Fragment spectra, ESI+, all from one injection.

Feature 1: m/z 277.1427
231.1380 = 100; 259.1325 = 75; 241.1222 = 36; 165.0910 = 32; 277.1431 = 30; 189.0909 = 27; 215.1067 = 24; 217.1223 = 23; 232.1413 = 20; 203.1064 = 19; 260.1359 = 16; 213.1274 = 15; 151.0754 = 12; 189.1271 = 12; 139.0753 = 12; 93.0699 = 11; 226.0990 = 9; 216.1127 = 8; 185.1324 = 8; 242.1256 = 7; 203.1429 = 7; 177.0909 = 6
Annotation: C16H21O4+; most likely C16H20O4 as [M+H]+. No structure assigned. Confidence 0.85. Observed at 3.6 min.
Structure candidates, most likely first: CC1=C(C)C(=O)C(CCC2(C)CCC(=O)O2)=C(C)C1=O as [M+H]+ 0.21 | CC(=CCC1=C(C)C(=O)C(C)=C(C)C1=O)CCC(=O)O as [M+H]+ 0.16 | Tocopheronic acid, CC1=C(C)C(=O)C(CCC(C)(O)CCC(=O)O)=C(C)C1=O as [M+H-H2O]+ 0.07 | other 0.56
Peak assignments: 277.1431: precursor | 259.1325: C16H19O3+ (H2O lost) | 241.1222: C16H17O2+ (2 H2O lost) | 231.1380: C15H19O2+ (CH2O2 lost) | 217.1223: C14H17O2+ (C2H4O2 lost) | 215.1067: C14H15O2+ (C2H6O2 lost) | 213.1274: C15H17O+ (CH2O2 + H2O lost) | 203.1429: C14H19O+ (C2H2O3 lost) | 203.1064: C13H15O2+ (C3H6O2 lost) | 189.1271: C13H17O+ (C3H4O3 lost) | 189.0909: C12H13O2+ (C4H8O2 lost) | 185.1324: C14H17+ (C2H4O4 lost) | 177.0909: C11H13O2+ (C5H8O2 lost) | 165.0910: C10H13O2+ (C6H8O2 lost) | 151.0754: C9H11O2+ (C7H10O2 lost) | 139.0753: C8H11O2+ (C8H10O2 lost) | 93.0699: C7H9+ (C9H12O4 lost)

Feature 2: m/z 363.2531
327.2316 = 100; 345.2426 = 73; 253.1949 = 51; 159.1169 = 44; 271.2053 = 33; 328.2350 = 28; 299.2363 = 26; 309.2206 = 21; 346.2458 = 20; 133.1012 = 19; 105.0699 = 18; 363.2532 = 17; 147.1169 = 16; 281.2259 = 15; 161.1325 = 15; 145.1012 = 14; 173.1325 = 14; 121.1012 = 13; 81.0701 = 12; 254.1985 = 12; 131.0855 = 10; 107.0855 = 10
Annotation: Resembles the [M+H]+ spectrum of Digitoxigenin (CC12CCC(O)CC1CCC1C2CCC2(C)C(C3=CC(=O)OC3)CCC12O, m/z 375.2530); the precursor differs by -C. 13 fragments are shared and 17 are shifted. Likely C22H34O4, observed as [M+H]+. The link is tentative. Observed at 3.6 min.
Peak assignments: 363.2532: precursor | 345.2426: C22H33O3+ (H2O lost) | 327.2316: C22H31O2+ (2 H2O lost) | 309.2206: C22H29O+ (3 H2O lost) | 281.2259: C21H29+ (CH6O4 lost) | 173.1325: C13H17+ (C9H18O4 lost) | 161.1325: C12H17+ | 159.1169: C12H15+ | 147.1169: C11H15+ | 145.1012: C11H13+ | 133.1012: C10H13+ | 131.0855: C10H11+ | 107.0855: C8H11+ | 105.0699: C8H9+ | 81.0701: C6H9+

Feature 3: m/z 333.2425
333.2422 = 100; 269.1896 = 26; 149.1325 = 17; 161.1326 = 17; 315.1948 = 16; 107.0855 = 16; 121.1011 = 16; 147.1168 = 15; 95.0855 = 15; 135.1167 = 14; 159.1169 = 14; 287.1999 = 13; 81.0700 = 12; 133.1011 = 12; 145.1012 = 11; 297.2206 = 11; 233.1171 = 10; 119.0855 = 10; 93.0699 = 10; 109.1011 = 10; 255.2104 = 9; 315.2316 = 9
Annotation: C21H33O3+; most likely C21H32O3 as [M+H]+. No structure assigned. Likely class: Steroids and steroid derivatives. Confidence 0.79. Observed at 3.6 min.
Structure candidates for C21H32O3 [M+H]+, most likely first: Alfaxalone, CC(=O)C1CCC2C3CCC4CC(O)CCC4(C)C3C(=O)CC12C 0.09 | CC(=O)C1=CC(O)C2C3CCC4CC(O)CCC4(C)C3CCC12C 0.04 | other 0.87
Peak assignments: 333.2422: precursor | 315.2316: C21H31O2+ (H2O lost) | 297.2206: C21H29O+ (2 H2O lost) | 287.1999: C19H27O2+ (C2H6O lost) | 269.1896: C19H25O+ (C2H8O2 lost) | 255.2104: C19H27+ (C2H6O3 lost) | 233.1171: C14H17O3+ (C7H16 lost) | 161.1326: C12H17+ (C9H16O3 lost) | 159.1169: C12H15+ (C9H18O3 lost) | 149.1325: C11H17+ (C10H16O3 lost) | 147.1168: C11H15+ (C10H18O3 lost) | 145.1012: C11H13+ (C10H20O3 lost) | 135.1167: C10H15+ (C11H18O3 lost) | 133.1011: C10H13+ | 119.0855: C9H11+ | 109.1011: C8H13+ | 107.0855: C8H11+ | 95.0855: C7H11+ | 93.0699: C7H9+ | 81.0700: C6H9+

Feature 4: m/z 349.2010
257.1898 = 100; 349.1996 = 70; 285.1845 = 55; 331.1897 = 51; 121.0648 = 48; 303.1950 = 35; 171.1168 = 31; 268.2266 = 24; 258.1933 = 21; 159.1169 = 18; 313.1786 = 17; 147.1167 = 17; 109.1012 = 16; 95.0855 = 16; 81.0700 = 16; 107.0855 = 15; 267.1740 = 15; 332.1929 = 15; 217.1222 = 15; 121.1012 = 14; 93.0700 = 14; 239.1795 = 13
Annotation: C20H29O5+; most likely C20H28O5 as [M+H]+. No structure assigned. Confidence 0.93. Observed at 3.6 min.
Peak assignments: 349.1996: precursor | 331.1897: C20H27O4+ (H2O lost) | 313.1786: C20H25O3+ (2 H2O lost) | 303.1950: C19H27O3+ (CH2O2 lost) | 285.1845: C19H25O2+ (CH2O2 + H2O lost) | 267.1740: C19H23O+ (CH6O4 lost) | 257.1898: C18H25O+ (C2H4O4 lost) | 239.1795: C18H23+ (C2H6O5 lost) | 217.1222: C14H17O2+ (C6H12O3 lost) | 171.1168: C13H15+ (C7H14O5 lost) | 159.1169: C12H15+ (C8H14O5 lost) | 147.1167: C11H15+ | 121.0648: C8H9O+ | 109.1012: C8H13+ | 107.0855: C8H11+ | 95.0855: C7H11+ | 93.0700: C7H9+ | 81.0700: C6H9+

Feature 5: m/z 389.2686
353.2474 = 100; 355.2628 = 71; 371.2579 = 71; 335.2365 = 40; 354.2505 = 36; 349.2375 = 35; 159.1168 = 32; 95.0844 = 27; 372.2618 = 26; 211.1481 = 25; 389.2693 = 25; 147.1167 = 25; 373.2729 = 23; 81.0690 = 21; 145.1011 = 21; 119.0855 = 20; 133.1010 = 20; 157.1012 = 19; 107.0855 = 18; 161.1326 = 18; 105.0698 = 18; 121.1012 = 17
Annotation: The ion is C24H37O4+. Likely class: Steroids and steroid derivatives. Confidence 1.00. Observed at 3.7 min.
Peak assignments: 389.2693: precursor | 371.2579: C24H35O3+ (H2O lost) | 353.2474: C24H33O2+ (2 H2O lost) | 349.2375: C21H33O4+ (C3H4 lost) | 335.2365: C24H31O+ (3 H2O lost) | 211.1481: C16H19+ (C8H18O4 lost) | 161.1326: C12H17+ | 159.1168: C12H15+ | 157.1012: C12H13+ | 147.1167: C11H15+ | 145.1011: C11H13+ | 133.1010: C10H13+ | 119.0855: C9H11+ | 107.0855: C8H11+ | 105.0698: C8H9+ | 95.0844: C7H11+ | 81.0690: C6H9+

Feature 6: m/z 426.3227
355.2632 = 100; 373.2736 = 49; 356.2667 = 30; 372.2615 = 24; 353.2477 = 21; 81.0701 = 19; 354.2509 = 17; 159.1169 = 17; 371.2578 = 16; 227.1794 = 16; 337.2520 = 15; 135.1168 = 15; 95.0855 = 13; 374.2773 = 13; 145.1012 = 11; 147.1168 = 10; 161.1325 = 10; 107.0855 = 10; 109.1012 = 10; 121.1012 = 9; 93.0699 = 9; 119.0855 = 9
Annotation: cholic acid, CC(CCC(=O)O)C1CCC2C3C(O)CC4CC(O)CCC4(C)C3CC(O)C12C or a close isomer (C24H40O5, [M+NH4]+). Likely class: Steroids and steroid derivatives. Confidence 0.96. Observed at 3.8 min.
Structure candidates for C24H40O5 [M+NH4]+, most likely first: cholic acid, CC(CCC(=O)O)C1CCC2C3C(O)CC4CC(O)CCC4(C)C3CC(O)C12C 0.44 | Muricholic acid, CC(CCC(=O)O)C1CCC2C3C(O)C(O)C4CC(O)CCC4(C)C3CCC12C 0.10 | CC(CCC(=O)O)C1C(O)CC2C3C(O)CC4CCCCC4(C)C3CC(O)C21C 0.07 | CC(CCC(=O)O)C1CC(O)C2C3CCC4CC(O)CCC4(C)C3C(O)CC12C 0.05 | 1,3,12-Trihydroxycholan-24-oic acid, CC(CCC(=O)O)C1CCC2C3CCC4CC(O)CC(O)C4(C)C3CC(O)C12C 0.04 | other 0.30
Peak assignments: 373.2736: C24H37O3+ (2 H2O + NH3 lost) | 355.2632: C24H35O2+ (H9NO3 lost) | 337.2520: C24H33O+ (H11NO4 lost) | 227.1794: C17H23+ (C7H21NO5 lost) | 161.1325: C12H17+ | 159.1169: C12H15+ | 147.1168: C11H15+ | 145.1012: C11H13+ | 135.1168: C10H15+ | 119.0855: C9H11+ | 109.1012: C8H13+ | 107.0855: C8H11+ | 95.0855: C7H11+ | 93.0699: C7H9+ | 81.0701: C6H9+

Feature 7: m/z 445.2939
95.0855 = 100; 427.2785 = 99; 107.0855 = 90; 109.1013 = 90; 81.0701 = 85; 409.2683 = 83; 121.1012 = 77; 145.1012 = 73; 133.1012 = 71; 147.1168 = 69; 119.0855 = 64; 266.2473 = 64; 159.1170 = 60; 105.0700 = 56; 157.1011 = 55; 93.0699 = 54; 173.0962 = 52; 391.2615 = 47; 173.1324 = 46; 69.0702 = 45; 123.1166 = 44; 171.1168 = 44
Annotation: The ion is C27H41O5+. This ion alone may not settle the call. Confidence 0.91. Observed at 3.8 min.
Peak assignments: 391.2615: C27H35O2+ (3 H2O lost) | 173.1324: C13H17+ | 173.0962: C12H13O+ | 171.1168: C13H15+ | 159.1170: C12H15+ | 157.1011: C12H13+ | 147.1168: C11H15+ | 145.1012: C11H13+ | 133.1012: C10H13+ | 123.1166: C9H15+ | 119.0855: C9H11+ | 109.1013: C8H13+ | 107.0855: C8H11+ | 105.0700: C8H9+ | 95.0855: C7H11+ | 93.0699: C7H9+ | 81.0701: C6H9+ | 69.0702: C5H9+

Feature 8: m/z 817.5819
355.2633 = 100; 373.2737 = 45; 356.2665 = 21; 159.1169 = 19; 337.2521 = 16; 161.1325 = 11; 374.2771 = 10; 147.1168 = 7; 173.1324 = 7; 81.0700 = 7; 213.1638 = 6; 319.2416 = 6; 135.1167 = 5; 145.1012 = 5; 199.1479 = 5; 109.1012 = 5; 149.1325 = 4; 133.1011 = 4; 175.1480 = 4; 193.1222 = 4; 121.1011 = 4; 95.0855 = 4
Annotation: The ion is C48H81O10+. Likely class: Steroids and steroid derivatives. Confidence 1.00. Observed at 3.9 min.
Structure candidates for C24H40O5 [2M+H]+, most likely first: Muricholic acid, CC(CCC(=O)O)C1CCC2C3C(O)C(O)C4CC(O)CCC4(C)C3CCC12C 0.30 | other 0.70
Peak assignments: 373.2737: C24H37O3+ | 355.2633: C24H35O2+ | 337.2521: C24H33O+ | 319.2416: C24H31+ | 213.1638: C16H21+ | 199.1479: C15H19+ | 173.1324: C13H17+ | 161.1325: C12H17+ | 159.1169: C12H15+ | 149.1325: C11H17+ | 147.1168: C11H15+ | 145.1012: C11H13+ | 135.1167: C10H15+ | 133.1011: C10H13+ | 109.1012: C8H13+ | 81.0700: C6H9+

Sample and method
Source: Rattus norvegicus
Instrument: Q Exactive
Material: feces
Title: ONR RatStudy
Repository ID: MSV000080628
